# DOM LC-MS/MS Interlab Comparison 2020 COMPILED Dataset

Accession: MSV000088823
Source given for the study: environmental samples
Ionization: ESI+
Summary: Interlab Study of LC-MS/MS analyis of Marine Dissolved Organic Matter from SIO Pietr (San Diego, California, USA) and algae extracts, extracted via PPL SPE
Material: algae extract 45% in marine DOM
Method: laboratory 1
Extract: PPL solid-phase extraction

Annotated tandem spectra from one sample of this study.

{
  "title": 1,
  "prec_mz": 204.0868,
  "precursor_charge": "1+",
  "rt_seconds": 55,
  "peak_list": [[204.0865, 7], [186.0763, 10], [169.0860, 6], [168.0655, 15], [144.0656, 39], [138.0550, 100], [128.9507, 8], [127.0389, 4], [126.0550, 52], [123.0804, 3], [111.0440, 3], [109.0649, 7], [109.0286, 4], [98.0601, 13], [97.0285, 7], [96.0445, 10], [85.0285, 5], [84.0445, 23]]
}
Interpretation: Composition C8H14NO5+; not identified further. May be an in-source fragment. Confidence 1.00.
Annotated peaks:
  84.0445 C4H6NO+
  85.0285 C4H5O2+
  96.0445 C5H6NO+
  97.0285 C5H5O2+
  98.0601 C5H8NO+
  109.0649 C7H9O+ (CH5NO4 lost)
  126.0550 C6H8NO2+ (C2H6O3 lost)
  127.0389 C6H7O3+ (C2H7NO2 lost)
  138.0550 C7H8NO2+ (CH6O3 lost)
  144.0656 C6H10NO3+ (C2H4O2 lost)
  168.0655 C8H10NO3+ (2 H2O lost)
  186.0763 C8H12NO4+ (H2O lost)
  204.0865 precursor

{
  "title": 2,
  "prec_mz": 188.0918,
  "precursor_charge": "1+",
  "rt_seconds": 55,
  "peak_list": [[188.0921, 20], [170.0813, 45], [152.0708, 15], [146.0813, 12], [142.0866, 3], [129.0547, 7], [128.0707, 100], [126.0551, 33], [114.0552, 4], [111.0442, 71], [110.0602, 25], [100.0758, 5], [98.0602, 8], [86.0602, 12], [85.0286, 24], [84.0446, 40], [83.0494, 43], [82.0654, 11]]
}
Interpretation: Composition C8H14NO4+; not identified further. Likely class: Organooxygen compounds. Confidence 1.00.
Annotated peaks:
  82.0654 C5H8N+
  83.0494 C5H7O+
  84.0446 C4H6NO+
  85.0286 C4H5O2+
  86.0602 C4H8NO+
  98.0602 C5H8NO+ (C3H6O3 lost)
  100.0758 C5H10NO+ (C3H4O3 lost)
  110.0602 C6H8NO+ (C2H6O3 lost)
  111.0442 C6H7O2+ (C2H7NO2 lost)
  114.0552 C5H8NO2+ (C3H6O2 lost)
  126.0551 C6H8NO2+ (C2H6O2 lost)
  128.0707 C6H10NO2+ (C2H4O2 lost)
  129.0547 C6H9O3+ (C2H5NO lost)
  146.0813 C6H12NO3+ (C2H2O lost)
  152.0708 C8H10NO2+ (2 H2O lost)
  170.0813 C8H12NO3+ (H2O lost)
  188.0921 precursor

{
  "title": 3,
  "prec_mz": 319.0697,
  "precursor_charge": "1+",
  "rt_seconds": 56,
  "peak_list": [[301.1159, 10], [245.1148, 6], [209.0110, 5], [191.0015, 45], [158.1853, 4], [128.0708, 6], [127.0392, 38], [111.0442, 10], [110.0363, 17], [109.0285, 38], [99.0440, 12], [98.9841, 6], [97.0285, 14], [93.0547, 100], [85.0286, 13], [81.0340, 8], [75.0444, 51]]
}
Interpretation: Ion C9H19O10S+, likely [M+H]+ of C9H18O10S; structure open. Confidence 0.97.
Possible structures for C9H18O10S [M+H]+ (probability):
  48% O=S(=O)(O)CC1OC(OCC(O)CO)C(O)C(O)C1O
  12% O=S(=O)(O)CC1OC(OC(CO)CO)C(O)C(O)C1O
  40% other
Annotated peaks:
  75.0444 C3H7O2+
  81.0340 C5H5O+
  85.0286 C4H5O2+
  93.0547 C3H9O3+
  97.0285 C5H5O2+
  99.0440 C5H7O2+
  109.0285 C6H5O2+
  110.0363 C6H6O2+•
  111.0442 C6H7O2+
  127.0392 C6H7O3+
  191.0015 C6H7O5S+
  209.0110 C6H9O6S+

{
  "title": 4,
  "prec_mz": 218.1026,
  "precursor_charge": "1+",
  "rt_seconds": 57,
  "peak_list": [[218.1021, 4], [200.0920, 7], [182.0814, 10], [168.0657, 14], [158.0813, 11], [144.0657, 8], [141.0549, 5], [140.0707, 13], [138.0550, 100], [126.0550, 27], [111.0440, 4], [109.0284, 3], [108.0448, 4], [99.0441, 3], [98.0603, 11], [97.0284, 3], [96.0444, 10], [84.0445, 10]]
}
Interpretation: Composition C9H16NO5+; not identified further. Confidence 1.00.
Annotated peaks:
  84.0445 C4H6NO+
  96.0444 C5H6NO+
  98.0603 C5H8NO+
  126.0550 C6H8NO2+ (C3H8O3 lost)
  138.0550 C7H8NO2+ (C2H8O3 lost)
  140.0707 C7H10NO2+ (C2H6O3 lost)
  141.0549 C7H9O3+ (C2H7NO2 lost)
  144.0657 C6H10NO3+ (C3H6O2 lost)
  158.0813 C7H12NO3+ (C2H4O2 lost)
  168.0657 C8H10NO3+ (CH6O2 lost)
  182.0814 C9H12NO3+ (2 H2O lost)
  200.0920 C9H14NO4+ (H2O lost)
  218.1021 precursor

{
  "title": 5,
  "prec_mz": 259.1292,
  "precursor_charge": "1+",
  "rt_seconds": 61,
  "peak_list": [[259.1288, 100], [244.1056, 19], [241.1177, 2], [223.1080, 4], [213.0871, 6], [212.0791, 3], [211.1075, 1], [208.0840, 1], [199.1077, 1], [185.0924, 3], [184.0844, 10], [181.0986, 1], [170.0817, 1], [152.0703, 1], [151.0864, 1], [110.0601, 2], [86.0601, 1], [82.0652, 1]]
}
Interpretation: Ion C11H19N2O5+, likely [M+H]+ of C11H18N2O5; structure open. Confidence 0.99.
Possible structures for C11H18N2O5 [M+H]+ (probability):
  29% aplysiapalythine C, CN=C1CC(O)(CO)CC(NCC(=O)O)=C1OC
  6% COC1=C(NC=C(O)CO)CC(O)(CO)CC1=N (in silico)
  65% other
Annotated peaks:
  110.0601 C6H8NO+
  151.0864 C8H11N2O+
  152.0703 C8H10NO2+
  170.0817 C8H12NO3+ (C3H7NO2 lost)
  184.0844 C8H12N2O3+•
  185.0924 C8H13N2O3+ (C3H6O2 lost)
  199.1077 C9H15N2O3+ (C2H4O2 lost)
  211.1075 C10H15N2O3+ (CH4O2 lost)
  212.0791 C9H12N2O4+•
  213.0871 C9H13N2O4+ (C2H6O lost)
  223.1080 C11H15N2O3+ (2 H2O lost)
  241.1177 C11H17N2O4+ (H2O lost)
  244.1056 C10H16N2O5+•
  259.1288 precursor

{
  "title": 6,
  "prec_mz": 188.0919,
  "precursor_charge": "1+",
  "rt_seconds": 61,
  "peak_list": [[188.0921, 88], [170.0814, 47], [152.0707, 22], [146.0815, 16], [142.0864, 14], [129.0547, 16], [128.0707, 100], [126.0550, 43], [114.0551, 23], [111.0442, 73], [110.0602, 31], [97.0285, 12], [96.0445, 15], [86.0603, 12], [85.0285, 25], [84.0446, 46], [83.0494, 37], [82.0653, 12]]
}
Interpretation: Composition C8H14NO4+; not identified further. Confidence 1.00.
Annotated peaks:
  82.0653 C5H8N+
  83.0494 C5H7O+
  84.0446 C4H6NO+
  85.0285 C4H5O2+
  86.0603 C4H8NO+
  96.0445 C5H6NO+ (C3H8O3 lost)
  97.0285 C5H5O2+ (C3H9NO2 lost)
  110.0602 C6H8NO+ (C2H6O3 lost)
  111.0442 C6H7O2+ (C2H7NO2 lost)
  114.0551 C5H8NO2+ (C3H6O2 lost)
  126.0550 C6H8NO2+ (C2H6O2 lost)
  128.0707 C6H10NO2+ (C2H4O2 lost)
  129.0547 C6H9O3+ (C2H5NO lost)
  142.0864 C7H12NO2+ (CH2O2 lost)
  146.0815 C6H12NO3+ (C2H2O lost)
  152.0707 C8H10NO2+ (2 H2O lost)
  170.0814 C8H12NO3+ (H2O lost)
  188.0921 precursor

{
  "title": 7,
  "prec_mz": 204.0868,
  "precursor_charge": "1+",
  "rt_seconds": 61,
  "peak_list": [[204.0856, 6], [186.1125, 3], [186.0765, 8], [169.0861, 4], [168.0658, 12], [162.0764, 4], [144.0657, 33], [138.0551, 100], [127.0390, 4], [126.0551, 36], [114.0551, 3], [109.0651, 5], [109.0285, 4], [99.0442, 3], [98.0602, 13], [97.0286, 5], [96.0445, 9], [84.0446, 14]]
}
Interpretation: Composition C8H14NO5+; not identified further. May be an in-source fragment. Confidence 1.00.
Annotated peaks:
  84.0446 C4H6NO+
  96.0445 C5H6NO+
  97.0286 C5H5O2+
  98.0602 C5H8NO+
  109.0651 C7H9O+ (CH5NO4 lost)
  126.0551 C6H8NO2+ (C2H6O3 lost)
  138.0551 C7H8NO2+ (CH6O3 lost)
  144.0657 C6H10NO3+ (C2H4O2 lost)
  162.0764 C6H12NO4+ (C2H2O lost)
  168.0658 C8H10NO3+ (2 H2O lost)
  186.0765 C8H12NO4+ (H2O lost)
  204.0856 precursor

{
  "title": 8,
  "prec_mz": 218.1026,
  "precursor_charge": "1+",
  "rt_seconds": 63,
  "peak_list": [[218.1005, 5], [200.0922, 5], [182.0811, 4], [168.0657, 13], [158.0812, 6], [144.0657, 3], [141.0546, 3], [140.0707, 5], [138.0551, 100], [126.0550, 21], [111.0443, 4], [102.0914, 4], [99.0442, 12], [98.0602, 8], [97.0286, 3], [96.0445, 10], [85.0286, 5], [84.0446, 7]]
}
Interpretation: Composition C9H16NO5+; not identified further. Confidence 1.00.
Annotated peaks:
  84.0446 C4H6NO+
  85.0286 C4H5O2+
  96.0445 C5H6NO+
  98.0602 C5H8NO+
  99.0442 C5H7O2+
  102.0914 C5H12NO+
  126.0550 C6H8NO2+ (C3H8O3 lost)
  138.0551 C7H8NO2+ (C2H8O3 lost)
  140.0707 C7H10NO2+ (C2H6O3 lost)
  158.0812 C7H12NO3+ (C2H4O2 lost)
  168.0657 C8H10NO3+ (CH6O2 lost)
  182.0811 C9H12NO3+ (2 H2O lost)
  200.0922 C9H14NO4+ (H2O lost)
  218.1005 precursor

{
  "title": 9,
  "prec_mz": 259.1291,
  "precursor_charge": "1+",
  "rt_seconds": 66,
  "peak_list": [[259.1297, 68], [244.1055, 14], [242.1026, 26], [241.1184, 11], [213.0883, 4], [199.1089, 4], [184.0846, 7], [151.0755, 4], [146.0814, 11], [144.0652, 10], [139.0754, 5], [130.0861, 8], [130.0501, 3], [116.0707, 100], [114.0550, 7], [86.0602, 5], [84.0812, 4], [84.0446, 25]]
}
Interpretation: Ion C11H19N2O5+, likely [M+H]+ of C11H18N2O5; structure open. Confidence 0.91.
Annotated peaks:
  84.0446 C4H6NO+
  86.0602 C4H8NO+
  114.0550 C5H8NO2+
  116.0707 C5H10NO2+
  130.0861 C6H12NO2+
  139.0754 C8H11O2+
  144.0652 C6H10NO3+
  146.0814 C6H12NO3+
  199.1089 C9H15N2O3+ (C2H4O2 lost)
  241.1184 C11H17N2O4+ (H2O lost)
  242.1026 C11H16NO5+ (NH3 lost)
  244.1055 C10H16N2O5+•
  259.1297 precursor

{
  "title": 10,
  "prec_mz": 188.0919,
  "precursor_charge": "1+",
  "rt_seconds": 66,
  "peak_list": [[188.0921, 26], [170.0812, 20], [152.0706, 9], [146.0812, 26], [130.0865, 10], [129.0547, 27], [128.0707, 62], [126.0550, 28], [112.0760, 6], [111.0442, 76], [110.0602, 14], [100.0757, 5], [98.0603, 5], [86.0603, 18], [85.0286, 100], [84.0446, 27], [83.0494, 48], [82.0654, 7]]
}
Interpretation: Composition C8H14NO4+; not identified further. May be an in-source fragment. Confidence 1.00.
Annotated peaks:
  82.0654 C5H8N+
  83.0494 C5H7O+
  84.0446 C4H6NO+
  85.0286 C4H5O2+
  86.0603 C4H8NO+
  98.0603 C5H8NO+ (C3H6O3 lost)
  100.0757 C5H10NO+ (C3H4O3 lost)
  110.0602 C6H8NO+ (C2H6O3 lost)
  111.0442 C6H7O2+ (C2H7NO2 lost)
  112.0760 C6H10NO+ (C2H4O3 lost)
  126.0550 C6H8NO2+ (C2H6O2 lost)
  128.0707 C6H10NO2+ (C2H4O2 lost)
  129.0547 C6H9O3+ (C2H5NO lost)
  130.0865 C6H12NO2+ (C2H2O2 lost)
  146.0812 C6H12NO3+ (C2H2O lost)
  152.0706 C8H10NO2+ (2 H2O lost)
  170.0812 C8H12NO3+ (H2O lost)
  188.0921 precursor

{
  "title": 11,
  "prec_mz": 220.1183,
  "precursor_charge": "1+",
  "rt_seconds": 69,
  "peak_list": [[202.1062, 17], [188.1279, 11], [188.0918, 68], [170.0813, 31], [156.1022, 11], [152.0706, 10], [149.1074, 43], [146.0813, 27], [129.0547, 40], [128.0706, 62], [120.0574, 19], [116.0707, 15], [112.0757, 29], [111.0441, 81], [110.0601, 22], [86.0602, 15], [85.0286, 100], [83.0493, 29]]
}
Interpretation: Ion C9H18NO5+, likely [M+H]+ of C9H17NO5; structure open. Confidence 0.95.
Annotated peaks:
  83.0493 C5H7O+
  85.0286 C4H5O2+
  86.0602 C4H8NO+
  110.0601 C6H8NO+
  111.0441 C6H7O2+
  112.0757 C6H10NO+
  116.0707 C5H10NO2+
  120.0574 C8H8O+•
  128.0706 C6H10NO2+ (C3H8O3 lost)
  129.0547 C6H9O3+ (C3H9NO2 lost)
  146.0813 C6H12NO3+ (C3H6O2 lost)
  152.0706 C8H10NO2+ (CH8O3 lost)
  156.1022 C8H14NO2+ (CH2O2 + H2O lost)
  170.0813 C8H12NO3+ (CH6O2 lost)
  188.0918 C8H14NO4+ (CH4O lost)

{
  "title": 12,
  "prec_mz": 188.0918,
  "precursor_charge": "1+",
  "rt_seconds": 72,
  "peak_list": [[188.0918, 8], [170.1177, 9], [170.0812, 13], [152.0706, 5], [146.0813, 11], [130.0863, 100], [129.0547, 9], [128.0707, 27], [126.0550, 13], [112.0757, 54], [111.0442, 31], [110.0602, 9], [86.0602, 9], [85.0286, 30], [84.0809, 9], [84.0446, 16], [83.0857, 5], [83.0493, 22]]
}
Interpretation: Composition C8H14NO4+; not identified further. May be an in-source fragment. Confidence 1.00.
Annotated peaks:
  83.0493 C5H7O+
  83.0857 C6H11+
  84.0446 C4H6NO+
  84.0809 C5H10N+
  85.0286 C4H5O2+
  86.0602 C4H8NO+
  110.0602 C6H8NO+ (C2H6O3 lost)
  111.0442 C6H7O2+ (C2H7NO2 lost)
  112.0757 C6H10NO+ (C2H4O3 lost)
  126.0550 C6H8NO2+ (C2H6O2 lost)
  128.0707 C6H10NO2+ (C2H4O2 lost)
  129.0547 C6H9O3+ (C2H5NO lost)
  130.0863 C6H12NO2+ (C2H2O2 lost)
  146.0813 C6H12NO3+ (C2H2O lost)
  152.0706 C8H10NO2+ (2 H2O lost)
  170.0812 C8H12NO3+ (H2O lost)
  188.0918 precursor

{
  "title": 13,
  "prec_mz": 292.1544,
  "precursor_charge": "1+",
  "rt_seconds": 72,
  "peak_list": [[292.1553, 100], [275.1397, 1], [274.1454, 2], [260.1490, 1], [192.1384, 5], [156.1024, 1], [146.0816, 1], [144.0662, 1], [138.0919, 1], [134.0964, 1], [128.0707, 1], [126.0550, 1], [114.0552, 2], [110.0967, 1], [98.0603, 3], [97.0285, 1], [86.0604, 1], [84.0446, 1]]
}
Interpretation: Composition C16H22NO4+; not identified further. Confidence 0.97.
Annotated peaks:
  84.0446 C4H6NO+
  86.0604 C4H8NO+
  97.0285 C5H5O2+
  98.0603 C5H8NO+
  110.0967 C7H12N+
  114.0552 C5H8NO2+
  126.0550 C6H8NO2+
  128.0707 C6H10NO2+
  134.0964 C9H12N+
  138.0919 C8H12NO+
  144.0662 C6H10NO3+
  146.0816 C6H12NO3+
  156.1024 C8H14NO2+
  192.1384 C12H18NO+
  292.1553 precursor

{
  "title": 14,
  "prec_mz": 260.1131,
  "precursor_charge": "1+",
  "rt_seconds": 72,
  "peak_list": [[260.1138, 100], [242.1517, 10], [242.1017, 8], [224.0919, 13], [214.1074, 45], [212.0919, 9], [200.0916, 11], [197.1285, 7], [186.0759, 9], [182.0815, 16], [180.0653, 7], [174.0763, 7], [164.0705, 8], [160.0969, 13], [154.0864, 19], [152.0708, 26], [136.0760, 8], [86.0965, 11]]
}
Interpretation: Ion C11H18NO6+, likely [M+H]+ of C11H17NO6; structure open. Confidence 0.94.
Annotated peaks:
  86.0965 C5H12N+
  136.0760 C8H10NO+
  152.0708 C8H10NO2+
  154.0864 C8H12NO2+
  160.0969 C7H14NO3+
  164.0705 C9H10NO2+ (C2H8O4 lost)
  174.0763 C7H12NO4+ (C4H6O2 lost)
  180.0653 C9H10NO3+ (C2H8O3 lost)
  182.0815 C9H12NO3+ (C2H6O3 lost)
  186.0759 C8H12NO4+ (C3H6O2 lost)
  200.0916 C9H14NO4+ (C2H4O2 lost)
  212.0919 C10H14NO4+ (CH4O2 lost)
  214.1074 C10H16NO4+ (CH2O2 lost)
  224.0919 C11H14NO4+ (2 H2O lost)
  242.1017 C11H16NO5+ (H2O lost)
  260.1138 precursor

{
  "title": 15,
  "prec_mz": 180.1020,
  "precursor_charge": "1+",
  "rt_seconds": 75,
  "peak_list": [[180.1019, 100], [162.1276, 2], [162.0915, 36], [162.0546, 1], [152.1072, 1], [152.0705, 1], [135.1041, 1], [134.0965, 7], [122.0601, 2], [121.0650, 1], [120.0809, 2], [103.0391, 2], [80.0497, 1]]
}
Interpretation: Ion C10H14NO2+, likely [M+H]+ of C10H13NO2; structure open. Confidence 0.92.
Possible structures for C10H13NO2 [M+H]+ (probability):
  10% fusaric acid, CCCCc1ccc(C(=O)O)nc1
  4% 3-(5-ethyl-2-pyridinyl)propanoic acid, CCc1ccc(CCC(=O)O)nc1
  86% other
Annotated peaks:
  120.0809 C8H10N+ (C2H4O2 lost)
  122.0601 C7H8NO+ (C3H6O lost)
  134.0965 C9H12N+ (CH2O2 lost)
  162.0915 C10H12NO+ (H2O lost)
  180.1019 precursor

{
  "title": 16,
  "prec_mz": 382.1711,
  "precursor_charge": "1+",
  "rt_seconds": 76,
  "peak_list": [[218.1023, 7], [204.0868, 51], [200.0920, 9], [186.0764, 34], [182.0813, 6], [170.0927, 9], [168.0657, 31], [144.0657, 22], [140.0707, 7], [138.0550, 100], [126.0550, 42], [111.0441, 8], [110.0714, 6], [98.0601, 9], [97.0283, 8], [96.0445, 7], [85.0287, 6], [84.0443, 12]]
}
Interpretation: Ion C15H28NO10+, likely [M+H]+ of C15H27NO10; structure open. Confidence 0.97.
Annotated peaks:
  84.0443 C4H6NO+
  85.0287 C4H5O2+
  96.0445 C5H6NO+
  97.0283 C5H5O2+
  98.0601 C5H8NO+
  111.0441 C6H7O2+
  126.0550 C6H8NO2+
  138.0550 C7H8NO2+
  140.0707 C7H10NO2+
  144.0657 C6H10NO3+
  168.0657 C8H10NO3+
  182.0813 C9H12NO3+
  186.0764 C8H12NO4+
  200.0920 C9H14NO4+
  204.0868 C8H14NO5+
  218.1023 C9H16NO5+

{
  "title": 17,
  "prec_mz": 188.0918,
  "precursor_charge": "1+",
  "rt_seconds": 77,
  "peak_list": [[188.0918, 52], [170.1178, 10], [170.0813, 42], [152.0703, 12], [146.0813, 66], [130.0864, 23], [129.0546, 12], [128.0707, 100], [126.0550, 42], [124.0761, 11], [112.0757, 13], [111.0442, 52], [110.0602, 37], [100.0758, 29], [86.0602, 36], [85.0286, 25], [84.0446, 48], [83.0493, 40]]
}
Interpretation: Composition C8H14NO4+; not identified further. Confidence 1.00.
Annotated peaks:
  83.0493 C5H7O+
  84.0446 C4H6NO+
  85.0286 C4H5O2+
  86.0602 C4H8NO+
  100.0758 C5H10NO+ (C3H4O3 lost)
  110.0602 C6H8NO+ (C2H6O3 lost)
  111.0442 C6H7O2+ (C2H7NO2 lost)
  112.0757 C6H10NO+ (C2H4O3 lost)
  124.0761 C7H10NO+ (CH2O2 + H2O lost)
  126.0550 C6H8NO2+ (C2H6O2 lost)
  128.0707 C6H10NO2+ (C2H4O2 lost)
  129.0546 C6H9O3+ (C2H5NO lost)
  130.0864 C6H12NO2+ (C2H2O2 lost)
  146.0813 C6H12NO3+ (C2H2O lost)
  152.0703 C8H10NO2+ (2 H2O lost)
  170.0813 C8H12NO3+ (H2O lost)
  188.0918 precursor

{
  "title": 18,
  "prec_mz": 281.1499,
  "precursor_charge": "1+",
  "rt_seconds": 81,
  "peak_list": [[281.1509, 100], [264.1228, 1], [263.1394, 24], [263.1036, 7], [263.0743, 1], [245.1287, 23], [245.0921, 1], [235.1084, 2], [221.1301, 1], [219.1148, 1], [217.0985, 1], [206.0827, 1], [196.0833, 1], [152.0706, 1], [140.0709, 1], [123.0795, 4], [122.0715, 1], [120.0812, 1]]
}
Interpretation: Composition C14H21N2O4+; not identified further. Confidence 1.00.
Annotated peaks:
  120.0812 C8H10N+
  152.0706 C8H10NO2+
  235.1084 C12H15N2O3+ (C2H6O lost)
  245.1287 C14H17N2O2+ (2 H2O lost)
  263.1394 C14H19N2O3+ (H2O lost)
  281.1509 precursor

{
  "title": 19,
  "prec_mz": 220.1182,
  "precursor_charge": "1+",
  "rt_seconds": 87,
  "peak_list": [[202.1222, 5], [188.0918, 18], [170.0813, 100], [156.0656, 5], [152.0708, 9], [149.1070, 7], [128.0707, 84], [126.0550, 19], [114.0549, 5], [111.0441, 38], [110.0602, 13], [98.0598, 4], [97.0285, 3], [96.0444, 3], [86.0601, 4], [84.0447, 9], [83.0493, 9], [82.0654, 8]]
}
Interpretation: Ion C9H18NO5+, likely [M+H]+ of C9H17NO5; structure open. Confidence 0.98.
Annotated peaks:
  82.0654 C5H8N+
  83.0493 C5H7O+
  84.0447 C4H6NO+
  98.0598 C5H8NO+
  110.0602 C6H8NO+
  111.0441 C6H7O2+
  114.0549 C5H8NO2+
  126.0550 C6H8NO2+ (C3H10O3 lost)
  128.0707 C6H10NO2+ (C3H8O3 lost)
  152.0708 C8H10NO2+ (CH8O3 lost)
  156.0656 C7H10NO3+ (C2H8O2 lost)
  170.0813 C8H12NO3+ (CH6O2 lost)
  188.0918 C8H14NO4+ (CH4O lost)

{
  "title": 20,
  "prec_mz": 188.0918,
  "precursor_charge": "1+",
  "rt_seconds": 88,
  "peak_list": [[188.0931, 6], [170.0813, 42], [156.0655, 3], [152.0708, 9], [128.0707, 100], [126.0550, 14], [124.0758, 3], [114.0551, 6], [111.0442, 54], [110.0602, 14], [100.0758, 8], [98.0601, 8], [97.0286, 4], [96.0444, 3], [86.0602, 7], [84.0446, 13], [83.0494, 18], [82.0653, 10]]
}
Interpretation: Composition C8H14NO4+; not identified further. May be an in-source fragment. Confidence 1.00.
Annotated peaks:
  82.0653 C5H8N+
  83.0494 C5H7O+
  84.0446 C4H6NO+
  86.0602 C4H8NO+
  97.0286 C5H5O2+ (C3H9NO2 lost)
  98.0601 C5H8NO+ (C3H6O3 lost)
  100.0758 C5H10NO+ (C3H4O3 lost)
  110.0602 C6H8NO+ (C2H6O3 lost)
  111.0442 C6H7O2+ (C2H7NO2 lost)
  114.0551 C5H8NO2+ (C3H6O2 lost)
  126.0550 C6H8NO2+ (C2H6O2 lost)
  128.0707 C6H10NO2+ (C2H4O2 lost)
  152.0708 C8H10NO2+ (2 H2O lost)
  170.0813 C8H12NO3+ (H2O lost)
  188.0931 precursor
